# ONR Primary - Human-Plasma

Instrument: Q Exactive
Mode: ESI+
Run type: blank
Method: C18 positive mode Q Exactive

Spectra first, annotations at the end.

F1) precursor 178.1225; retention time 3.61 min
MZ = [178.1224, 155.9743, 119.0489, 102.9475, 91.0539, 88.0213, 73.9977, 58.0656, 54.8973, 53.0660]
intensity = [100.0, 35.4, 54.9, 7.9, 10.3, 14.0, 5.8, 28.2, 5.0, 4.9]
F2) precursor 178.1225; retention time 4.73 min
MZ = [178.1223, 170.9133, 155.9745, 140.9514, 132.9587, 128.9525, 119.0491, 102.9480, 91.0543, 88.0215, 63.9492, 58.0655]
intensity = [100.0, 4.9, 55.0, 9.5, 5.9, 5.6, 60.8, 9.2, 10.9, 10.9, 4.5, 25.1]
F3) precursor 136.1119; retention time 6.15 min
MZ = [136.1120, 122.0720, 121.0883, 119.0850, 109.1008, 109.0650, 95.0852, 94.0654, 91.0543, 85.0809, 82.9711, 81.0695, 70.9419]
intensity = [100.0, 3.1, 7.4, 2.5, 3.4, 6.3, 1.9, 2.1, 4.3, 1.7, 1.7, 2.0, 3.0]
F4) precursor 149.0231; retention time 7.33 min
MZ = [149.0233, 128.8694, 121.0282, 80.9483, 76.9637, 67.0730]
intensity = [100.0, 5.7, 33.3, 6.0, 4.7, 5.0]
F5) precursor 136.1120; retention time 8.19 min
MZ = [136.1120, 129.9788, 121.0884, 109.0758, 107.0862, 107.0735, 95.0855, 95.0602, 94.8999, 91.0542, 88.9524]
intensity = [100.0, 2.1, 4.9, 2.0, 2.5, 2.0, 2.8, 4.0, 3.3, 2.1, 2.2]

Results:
F1 (178.1225): The ion is C11H16NO+.
Ranked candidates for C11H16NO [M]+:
trimethyl(phenacyl)azanium, C[N+](C)(C)CC(=O)c1ccccc1, p=23%
(3-formylphenyl)methyl-trimethylazanium, C[N+](C)(C)Cc1cccc(C=O)c1, p=18%
(2-formylphenyl)methyl-trimethylazanium, C[N+](C)(C)Cc1ccccc1C=O, p=17%
(4-formylphenyl)methyl-trimethylazanium, C[N+](C)(C)Cc1ccc(C=O)cc1, p=4%
something else, p=38%
Peaks:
58.0656 C3H8N+ (C8H8O lost)
91.0539 C7H7+ (C4H9NO lost)
119.0489 C8H7O+ (C3H9N lost)
178.1224 C11H16NO+ precursor
F2 (178.1225): The ion is C11H16NO+. (p = 1.00).
Ranked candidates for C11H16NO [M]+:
trimethyl(phenacyl)azanium, C[N+](C)(C)CC(=O)c1ccccc1, p=23%
(3-formylphenyl)methyl-trimethylazanium, C[N+](C)(C)Cc1cccc(C=O)c1, p=18%
(2-formylphenyl)methyl-trimethylazanium, C[N+](C)(C)Cc1ccccc1C=O, p=17%
(4-formylphenyl)methyl-trimethylazanium, C[N+](C)(C)Cc1ccc(C=O)cc1, p=4%
something else, p=38%
Peaks:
58.0655 C3H8N+ (C8H8O lost)
91.0543 C7H7+ (C4H9NO lost)
119.0491 C8H7O+ (C3H9N lost)
178.1223 C11H16NO+ precursor
F3 (136.1119): The ion is C9H14N+. Class: Benzene and substituted derivatives.
Peaks:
81.0695 C6H9+ (C3H5N lost)
91.0543 C7H7+ (C2H7N lost)
94.0654 C6H8N+ (C3H6 lost)
95.0852 C7H11+ (C2H3N lost)
109.1008 C8H13+ (HCN lost)
119.0850 C9H11+ (NH3 lost)
121.0883 C8H11N+•
136.1120 C9H14N+ precursor
F4 (149.0231): The ion is C8H5O3+.
Peaks:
121.0282 C7H5O2+ (CO lost)
149.0233 C8H5O3+ precursor
F5 (136.1120): The ion is C9H14N+.
Peaks:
91.0542 C7H7+ (C2H7N lost)
95.0855 C7H11+ (C2H3N lost)
107.0735 C7H9N+•
107.0862 C8H11+ (CH3N lost)
121.0884 C8H11N+•
136.1120 C9H14N+ precursor
